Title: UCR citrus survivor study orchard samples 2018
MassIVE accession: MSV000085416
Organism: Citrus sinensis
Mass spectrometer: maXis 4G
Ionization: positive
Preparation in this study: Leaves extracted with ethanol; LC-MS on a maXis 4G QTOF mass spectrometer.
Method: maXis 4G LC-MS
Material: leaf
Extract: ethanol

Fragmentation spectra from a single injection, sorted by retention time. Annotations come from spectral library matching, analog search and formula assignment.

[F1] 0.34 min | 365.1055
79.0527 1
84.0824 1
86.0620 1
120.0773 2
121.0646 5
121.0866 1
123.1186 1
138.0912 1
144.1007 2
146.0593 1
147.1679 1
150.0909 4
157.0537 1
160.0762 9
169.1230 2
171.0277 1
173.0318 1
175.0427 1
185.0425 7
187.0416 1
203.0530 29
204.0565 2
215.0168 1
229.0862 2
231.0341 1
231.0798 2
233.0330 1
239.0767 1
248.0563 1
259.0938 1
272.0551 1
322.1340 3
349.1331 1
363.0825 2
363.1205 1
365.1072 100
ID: The ion is C12H22NaO11+. Likely class: Organooxygen compounds.
Peak formulas, by exact mass: 121.0646 = C8H9O+; 169.1230 = C10H17O2+; 185.0425 = C6H10NaO5+; 203.0530 = C6H12NaO6+; 215.0168 = C6H8NaO7+; 231.0341 = C5H11O10+; 365.1072 = C12H22NaO11+ precursor

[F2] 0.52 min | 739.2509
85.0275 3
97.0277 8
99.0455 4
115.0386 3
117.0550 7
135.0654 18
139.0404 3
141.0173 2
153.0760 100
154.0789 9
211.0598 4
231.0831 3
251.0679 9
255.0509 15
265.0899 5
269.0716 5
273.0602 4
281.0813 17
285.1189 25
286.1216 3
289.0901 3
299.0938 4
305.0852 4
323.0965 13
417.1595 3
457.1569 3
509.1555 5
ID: C27H47O23+; most likely C27H46O23 as [M+H]+. No structure assigned. Likely class: Organooxygen compounds.
Peak formulas, by exact mass: 97.0277 = C5H5O2+; 117.0550 = C5H9O3+; 135.0654 = C5H11O4+; 153.0760 = C5H13O5+; 211.0598 = C10H11O5+; 281.0813 = C17H13O4+; 285.1189 = C10H21O9+; 323.0965 = C12H19O10+
Chance of each structure for C27H46O23 [M+H]+: COC1C(C(=O)O)OC(OC2C(OC3COC(OC(CO)C(O)C(O)CO)C(O)C3O)OCC(OC3OCC(O)C(O)C3O)C2O)C(O)C1O 0.09; COC1C(C(=O)O)OC(OC2C(OC3COC(OC4COC(OC(CO)C(O)C(O)CO)C(O)C4O)C(O)C3O)OCC(O)C2O)C(O)C1O (in silico) 0.05; none of these 0.86

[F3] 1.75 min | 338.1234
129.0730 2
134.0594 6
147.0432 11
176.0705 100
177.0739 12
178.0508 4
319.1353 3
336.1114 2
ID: C16H20NO7+; most likely C16H19NO7 as [M+H]+. No structure assigned.
Peak formulas, by exact mass: 134.0594 = C8H8NO+; 147.0432 = C9H7O2+; 176.0705 = C10H10NO2+; 178.0508 = C9H8NO3+
Chance of each structure for C16H19NO7 [M+H]+: Cn1c(=O)cc(OC2OC(CO)C(O)C(O)C2O)c2ccccc21 (in silico) 0.14; none of these 0.86

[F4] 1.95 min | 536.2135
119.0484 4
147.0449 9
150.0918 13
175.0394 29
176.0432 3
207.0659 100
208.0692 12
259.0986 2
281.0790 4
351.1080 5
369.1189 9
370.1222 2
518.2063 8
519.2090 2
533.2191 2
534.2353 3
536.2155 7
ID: C26H34NO11+; most likely C26H33NO11 as [M+H]+. No structure assigned. Likely class: Cinnamic acids and derivatives.
Peak formulas, by exact mass: 119.0484 = C8H7O+; 147.0449 = C9H7O2+; 150.0918 = C9H12NO+; 175.0394 = C10H7O3+; 207.0659 = C11H11O4+; 351.1080 = C17H19O8+; 369.1189 = C17H21O9+; 536.2155 = C26H34NO11+ precursor
Chance of each structure for C26H33NO11 [M+H]+: CNCC(O)c1ccc(OC2OC(COC(=O)C=Cc3cc(OC)c(O)c(OC)c3)C(O)C(O)C2O)cc1 (in silico) 0.14; none of these 0.86

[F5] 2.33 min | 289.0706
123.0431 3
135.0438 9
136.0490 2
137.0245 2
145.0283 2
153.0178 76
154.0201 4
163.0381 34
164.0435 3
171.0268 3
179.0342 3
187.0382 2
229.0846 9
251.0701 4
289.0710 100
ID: [M+H]+, C15H12O6, O=C1CC(c2ccc(O)c(O)c2)Oc2cc(O)cc(O)c21, Eriodictyol [level 2] Ambiguous: 3-(3,4-Dihydroxyphenyl)-1-(2,4,6-trihydroxyphenyl)prop-2-en-1-one (O=C(C=Cc1ccc(O)c(O)c1)c1c(O)cc(O)cc1O) fits too. Compound class: Flavonoids.
Peak formulas, by exact mass: 123.0431 = C7H7O2+; 135.0438 = C8H7O2+; 145.0283 = C9H5O2+; 153.0178 = C7H5O4+; 163.0381 = C9H7O3+; 179.0342 = C9H7O4+; 187.0382 = C11H7O3+; 289.0710 = C15H13O6+ precursor

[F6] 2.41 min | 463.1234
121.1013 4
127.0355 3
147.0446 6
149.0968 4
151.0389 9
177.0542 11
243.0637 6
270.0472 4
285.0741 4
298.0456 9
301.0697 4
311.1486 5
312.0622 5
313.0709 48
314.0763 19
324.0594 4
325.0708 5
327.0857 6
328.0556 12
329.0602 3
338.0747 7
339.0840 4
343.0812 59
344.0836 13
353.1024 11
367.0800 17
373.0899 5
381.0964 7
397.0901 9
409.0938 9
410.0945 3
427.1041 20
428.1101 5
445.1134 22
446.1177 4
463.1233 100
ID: The ion is C22H23O11+. Likely class: Flavonoids.
Peak formulas, by exact mass: 121.1013 = C9H13+; 147.0446 = C9H7O2+; 149.0968 = C10H13O+; 151.0389 = C8H7O3+; 177.0542 = C10H9O3+; 301.0697 = C16H13O6+; 313.0709 = C17H13O6+; 325.0708 = C18H13O6+; 327.0857 = C18H15O6+; 343.0812 = C18H15O7+; 353.1024 = C20H17O6+; 367.0800 = C20H15O7+ loss of C2H8O4; 381.0964 = C21H17O7+ loss of CH6O4; 397.0901 = C21H17O8+ loss of CH6O3; 445.1134 = C22H21O10+ loss of H2O; 463.1233 = C22H23O11+ precursor

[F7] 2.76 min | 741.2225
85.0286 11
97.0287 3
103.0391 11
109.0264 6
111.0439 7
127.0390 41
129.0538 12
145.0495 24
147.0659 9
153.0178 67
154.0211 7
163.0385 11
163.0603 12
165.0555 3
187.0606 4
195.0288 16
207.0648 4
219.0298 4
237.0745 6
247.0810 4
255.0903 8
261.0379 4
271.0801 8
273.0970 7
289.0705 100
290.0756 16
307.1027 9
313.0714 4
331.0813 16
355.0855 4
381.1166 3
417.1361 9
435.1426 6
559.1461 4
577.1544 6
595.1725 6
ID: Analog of Melitidin (CC1OC(OC2C(Oc3cc(O)c4c(c3)OC(c3ccc(O)cc3)CC4=O)OC(COC(=O)CC(C)(O)CC(=O)O)C(O)C2O)C(O)C(O)C1O); mass difference +15.9949, +O. 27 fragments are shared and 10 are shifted. Formula C33H40O19, [M+H]+. Probably an extra oxygen (hydroxylated or oxidized form); the site is not known.
Peak formulas, by exact mass: 85.0286 = C4H5O2+; 97.0287 = C5H5O2+; 103.0391 = C4H7O3+; 111.0439 = C6H7O2+; 127.0390 = C6H7O3+; 129.0538 = C6H9O3+; 145.0495 = C6H9O4+; 147.0659 = C6H11O4+; 153.0178 = C7H5O4+; 163.0385 = C9H7O3+; 163.0603 = C6H11O5+; 187.0606 = C8H11O5+; 195.0288 = C9H7O5+; 247.0810 = C10H15O7+; 271.0801 = C12H15O7+; 289.0705 = C15H13O6+; 307.1027 = C12H19O9+; 313.0714 = C17H13O6+; 331.0813 = C17H15O7+; 435.1426 = C25H23O7+; 559.1461 = C27H27O13+; 577.1544 = C27H29O14+

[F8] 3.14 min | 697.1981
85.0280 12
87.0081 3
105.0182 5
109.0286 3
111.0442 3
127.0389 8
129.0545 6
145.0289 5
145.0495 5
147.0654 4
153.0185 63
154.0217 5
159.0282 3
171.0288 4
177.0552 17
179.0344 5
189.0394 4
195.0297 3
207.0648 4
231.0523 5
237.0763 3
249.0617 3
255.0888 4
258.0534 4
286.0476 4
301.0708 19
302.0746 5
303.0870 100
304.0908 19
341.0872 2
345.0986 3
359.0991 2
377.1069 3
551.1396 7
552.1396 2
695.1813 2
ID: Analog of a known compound (COc1cc(C2CC(=O)c3c(O)cc(OC4OC(COC(=O)CC(C)(O)CC(=O)O)C(O)C(O)C4OC4OC(C)C(O)C(O)C4O)cc3O2)ccc1O); mass difference -58.0419, -C3H6O. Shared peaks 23, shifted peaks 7. That gives C31H36O18 ([M+H]+). Treat the relationship as a lead only.
Peak formulas, by exact mass: 85.0280 = C4H5O2+; 87.0081 = C3H3O3+; 105.0182 = C3H5O4+; 109.0286 = C6H5O2+; 111.0442 = C6H7O2+; 127.0389 = C6H7O3+; 129.0545 = C6H9O3+; 145.0495 = C6H9O4+; 147.0654 = C6H11O4+; 153.0185 = C7H5O4+; 171.0288 = C7H7O5+; 177.0552 = C10H9O3+; 179.0344 = C9H7O4+; 237.0763 = C12H13O5+; 303.0870 = C16H15O6+; 341.0872 = C15H17O9+; 551.1396 = C25H27O14+

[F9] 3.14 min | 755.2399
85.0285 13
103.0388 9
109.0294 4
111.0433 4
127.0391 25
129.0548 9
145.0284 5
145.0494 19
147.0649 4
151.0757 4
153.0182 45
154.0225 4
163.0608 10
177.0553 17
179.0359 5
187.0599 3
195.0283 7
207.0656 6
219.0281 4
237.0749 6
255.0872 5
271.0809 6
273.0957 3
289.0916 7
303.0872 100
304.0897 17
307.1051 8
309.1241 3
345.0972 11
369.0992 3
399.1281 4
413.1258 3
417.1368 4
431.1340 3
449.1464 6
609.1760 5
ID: [M+H]+ of C34H42O19; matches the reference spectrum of COc1cc(C2CC(=O)c3c(O)cc(OC4OC(COC(=O)CC(C)(O)CC(=O)O)C(O)C(O)C4OC4OC(C)C(O)C(O)C4O)cc3O2)ccc1O. Regioisomers cannot be ruled out by MS2. Class: Phenylpropanoids and polyketides > Flavonoids.
Peak formulas, by exact mass: 85.0285 = C4H5O2+; 103.0388 = C4H7O3+; 111.0433 = C6H7O2+; 127.0391 = C6H7O3+; 129.0548 = C6H9O3+; 145.0494 = C6H9O4+; 147.0649 = C6H11O4+; 151.0757 = C9H11O2+; 153.0182 = C7H5O4+; 163.0608 = C6H11O5+; 177.0553 = C10H9O3+; 187.0599 = C8H11O5+; 195.0283 = C9H7O5+; 219.0281 = C11H7O5+; 237.0749 = C12H13O5+; 271.0809 = C12H15O7+; 289.0916 = C12H17O8+; 303.0872 = C16H15O6+; 345.0972 = C18H17O7+; 399.1281 = C18H23O10+

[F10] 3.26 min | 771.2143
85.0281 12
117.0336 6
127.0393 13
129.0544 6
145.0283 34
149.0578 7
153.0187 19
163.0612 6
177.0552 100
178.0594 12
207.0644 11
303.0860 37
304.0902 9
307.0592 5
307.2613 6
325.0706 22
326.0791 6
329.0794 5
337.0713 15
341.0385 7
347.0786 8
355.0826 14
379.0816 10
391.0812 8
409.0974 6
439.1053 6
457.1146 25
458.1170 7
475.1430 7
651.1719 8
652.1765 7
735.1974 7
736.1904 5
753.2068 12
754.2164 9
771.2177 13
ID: The ion is C37H39O18+.
Peak formulas, by exact mass: 85.0281 = C4H5O2+; 117.0336 = C8H5O+; 127.0393 = C6H7O3+; 129.0544 = C6H9O3+; 145.0283 = C9H5O2+; 153.0187 = C7H5O4+; 177.0552 = C10H9O3+; 207.0644 = C11H11O4+; 303.0860 = C16H15O6+; 307.0592 = C18H11O5+; 325.0706 = C18H13O6+; 329.0794 = C21H13O4+; 337.0713 = C19H13O6+; 379.0816 = C21H15O7+; 391.0812 = C22H15O7+; 409.0974 = C15H21O13+; 475.1430 = C20H27O13+; 651.1719 = C33H31O14+; 771.2177 = C37H39O18+ precursor

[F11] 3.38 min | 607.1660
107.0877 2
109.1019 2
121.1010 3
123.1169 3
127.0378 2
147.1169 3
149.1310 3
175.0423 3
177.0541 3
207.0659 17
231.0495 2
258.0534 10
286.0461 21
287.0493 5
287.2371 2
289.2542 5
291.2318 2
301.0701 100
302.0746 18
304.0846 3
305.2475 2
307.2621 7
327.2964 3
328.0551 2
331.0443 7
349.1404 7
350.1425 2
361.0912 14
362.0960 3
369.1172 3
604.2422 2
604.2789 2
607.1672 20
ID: C28H31O15+; most likely C28H30O15 as [M+H]+. No structure assigned. Likely class: Flavonoids.
Peak formulas, by exact mass: 207.0659 = C11H11O4+; 286.0461 = C15H10O6+•; 301.0701 = C16H13O6+; 331.0443 = C16H11O8+; 361.0912 = C18H17O8+; 607.1672 = C28H31O15+ precursor

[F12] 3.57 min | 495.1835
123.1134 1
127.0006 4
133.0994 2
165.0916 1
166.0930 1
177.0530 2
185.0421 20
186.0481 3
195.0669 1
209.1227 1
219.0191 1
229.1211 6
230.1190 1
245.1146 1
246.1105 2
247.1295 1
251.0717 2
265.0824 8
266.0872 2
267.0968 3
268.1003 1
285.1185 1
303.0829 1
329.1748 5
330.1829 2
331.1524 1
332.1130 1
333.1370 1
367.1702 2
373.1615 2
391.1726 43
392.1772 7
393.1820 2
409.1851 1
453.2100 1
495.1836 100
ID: The ion is C22H32NaO11+.
Peak formulas, by exact mass: 127.0006 = C3H4NaO4+; 185.0421 = C6H10NaO5+; 329.1748 = C20H25O4+; 391.1726 = C19H28NaO7+; 495.1836 = C22H32NaO11+ precursor

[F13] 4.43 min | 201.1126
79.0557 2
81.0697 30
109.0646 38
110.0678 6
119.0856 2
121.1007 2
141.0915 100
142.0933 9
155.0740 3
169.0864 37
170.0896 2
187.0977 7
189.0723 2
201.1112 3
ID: C10H17O4+; most likely C10H16O4 as [M+H]+. No structure assigned.
Peak formulas, by exact mass: 81.0697 = C6H9+; 109.0646 = C7H9O+ loss of C3H8O3; 141.0915 = C8H13O2+ loss of C2H4O2; 169.0864 = C9H13O3+ loss of CH4O; 201.1112 = C10H17O4+ precursor
Chance of each structure for C10H16O4 [M+H]+: dimethyl cyclohexanedicarboxylate, COC(=O)C1CCC(C(=O)OC)CC1 0.21; dimethyl cyclohexane-1,1-dicarboxylate, COC(=O)C1(C(=O)OC)CCCCC1 0.08; dimethyl (1R,2R)-cyclohexane-1,2-dicarboxylate, COC(=O)C1CCCCC1C(=O)OC 0.04; dimethyl 3-methylcyclopentane-1,1-dicarboxylate, COC(=O)C1(C(=O)OC)CCC(C)C1 0.04; none of these 0.63

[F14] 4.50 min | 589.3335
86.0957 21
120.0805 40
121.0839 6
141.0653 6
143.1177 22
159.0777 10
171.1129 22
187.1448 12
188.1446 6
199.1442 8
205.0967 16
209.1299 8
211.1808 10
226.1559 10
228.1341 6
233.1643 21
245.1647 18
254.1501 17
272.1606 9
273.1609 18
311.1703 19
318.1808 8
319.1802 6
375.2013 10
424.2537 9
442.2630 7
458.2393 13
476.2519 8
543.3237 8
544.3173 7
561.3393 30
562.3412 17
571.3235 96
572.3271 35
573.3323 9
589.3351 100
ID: C29H45N6O7+; most likely C29H44N6O7 as [M+H]+. No structure assigned. Likely class: Carboxylic acids and derivatives.
Peak formulas, by exact mass: 86.0957 = C5H12N+; 120.0805 = C8H10N+; 141.0653 = C6H9N2O2+; 143.1177 = C7H15N2O+; 171.1129 = C8H15N2O2+; 187.1448 = C9H19N2O2+; 199.1442 = C10H19N2O2+; 205.0967 = C11H13N2O2+; 211.1808 = C12H23N2O+; 228.1341 = C10H18N3O3+; 233.1643 = C14H21N2O+; 245.1647 = C15H21N2O+; 254.1501 = C12H20N3O3+; 272.1606 = C12H22N3O4+; 311.1703 = C14H23N4O4+; 318.1808 = C17H24N3O3+; 319.1802 = C21H23N2O+; 375.2013 = C19H27N4O4+; 424.2537 = C20H34N5O5+; 458.2393 = C23H32N5O5+; 561.3393 = C28H45N6O6+ loss of CO; 571.3235 = C29H43N6O6+ loss of H2O; 589.3351 = C29H45N6O7+ precursor

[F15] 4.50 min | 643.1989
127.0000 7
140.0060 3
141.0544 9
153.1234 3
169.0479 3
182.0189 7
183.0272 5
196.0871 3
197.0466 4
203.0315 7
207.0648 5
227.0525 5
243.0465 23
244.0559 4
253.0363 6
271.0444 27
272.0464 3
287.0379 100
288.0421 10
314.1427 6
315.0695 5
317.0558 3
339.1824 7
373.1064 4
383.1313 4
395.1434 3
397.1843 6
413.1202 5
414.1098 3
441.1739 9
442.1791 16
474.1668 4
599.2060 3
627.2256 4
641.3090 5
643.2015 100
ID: C30H36NaO14+; most likely C30H36O14 as [M+Na]+. No structure assigned.
Peak formulas, by exact mass: 127.0000 = C3H4NaO4+; 141.0544 = C7H9O3+; 183.0272 = C6H8NaO5+; 203.0315 = C9H8NaO4+; 207.0648 = C11H11O4+; 227.0525 = C8H12NaO6+; 243.0465 = C8H12NaO7+; 271.0444 = C11H11O8+; 287.0379 = C9H12NaO9+; 315.0695 = C11H16NaO9+; 413.1202 = C20H22NaO8+; 643.2015 = C30H36NaO14+ precursor
Chance of each structure for C30H36O14 [M+Na]+: CC(=CCOc1c2ccoc2cc2oc(=O)ccc12)CCC(OC1OC(COC(=O)CC(=O)O)C(O)C(O)C1O)C(C)(C)O (in silico) 0.19; none of these 0.81

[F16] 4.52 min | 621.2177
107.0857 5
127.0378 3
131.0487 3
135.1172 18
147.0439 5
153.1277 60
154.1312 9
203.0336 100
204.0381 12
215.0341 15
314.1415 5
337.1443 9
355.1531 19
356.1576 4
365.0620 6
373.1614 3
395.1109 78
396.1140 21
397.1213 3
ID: The ion is C30H37O14+.
Peak formulas, by exact mass: 107.0857 = C8H11+; 135.1172 = C10H15+; 147.0439 = C9H7O2+; 153.1277 = C10H17O+; 203.0336 = C11H7O4+; 215.0341 = C12H7O4+; 337.1443 = C21H21O4+; 355.1531 = C21H23O5+; 395.1109 = C22H19O7+

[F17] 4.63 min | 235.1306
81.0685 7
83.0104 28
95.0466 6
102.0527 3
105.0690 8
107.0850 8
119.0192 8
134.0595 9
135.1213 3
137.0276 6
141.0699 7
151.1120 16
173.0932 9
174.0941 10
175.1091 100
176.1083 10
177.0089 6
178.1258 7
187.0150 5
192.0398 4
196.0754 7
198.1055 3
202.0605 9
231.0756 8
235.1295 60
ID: The ion is C12H20NaO3+.
Peak formulas, by exact mass: 83.0104 = C2H4NaO2+; 95.0466 = C4H8NaO+; 105.0690 = C8H9+; 107.0850 = C8H11+; 151.1120 = C10H15O+ loss of C2H5NaO2; 173.0932 = C10H14NaO+ loss of C2H6O2; 175.1091 = C10H16NaO+ loss of C2H4O2; 235.1295 = C12H20NaO3+ precursor
Chance of each structure for C12H20O3 [M+Na]+: (6-hydroxy-2,6-dimethylocta-2,7-dien-4-yl) acetate, C=CC(C)(O)CC(C=C(C)C)OC(C)=O 0.07; (5-hydroxy-2-methyl-5-prop-1-en-2-ylcyclohexyl) acetate, C=C(C)C1(O)CCC(C)C(OC(C)=O)C1 0.05; none of these 0.88

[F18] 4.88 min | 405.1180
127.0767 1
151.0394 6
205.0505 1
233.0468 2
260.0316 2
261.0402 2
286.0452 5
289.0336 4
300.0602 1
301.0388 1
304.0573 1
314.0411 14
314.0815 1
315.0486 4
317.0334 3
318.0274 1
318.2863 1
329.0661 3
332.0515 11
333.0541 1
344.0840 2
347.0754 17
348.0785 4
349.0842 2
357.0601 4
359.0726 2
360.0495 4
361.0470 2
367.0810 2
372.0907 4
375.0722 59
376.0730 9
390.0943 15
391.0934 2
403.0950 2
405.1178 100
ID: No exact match. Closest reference: 5-Hydroxy-3,6,7,8,3',4'-hexamethoxyflavone, COc1ccc(-c2oc3c(OC)c(OC)c(OC)c(O)c3c(=O)c2OC)cc1OC ([M+H]+ 419.1337), shifted by -14.0157 (-CH2). (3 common, 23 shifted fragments) So [M+H]+ of C20H20O9. Suggests one CH2 fewer (demethylated form or lower homolog). Treat the relationship as a lead only.
Peak formulas, by exact mass: 151.0394 = C8H7O3+; 261.0402 = C13H9O6+; 289.0336 = C14H9O7+; 314.0411 = C16H10O7+•; 315.0486 = C16H11O7+ loss of C4H10O2; 329.0661 = C17H13O7+ loss of C3H8O2; 332.0515 = C16H12O8+•; 347.0754 = C17H15O8+ loss of C3H6O; 357.0601 = C18H13O8+ loss of C2H8O; 375.0722 = C18H15O9+ loss of C2H6; 390.0943 = C19H18O9+•; 405.1178 = C20H21O9+ precursor
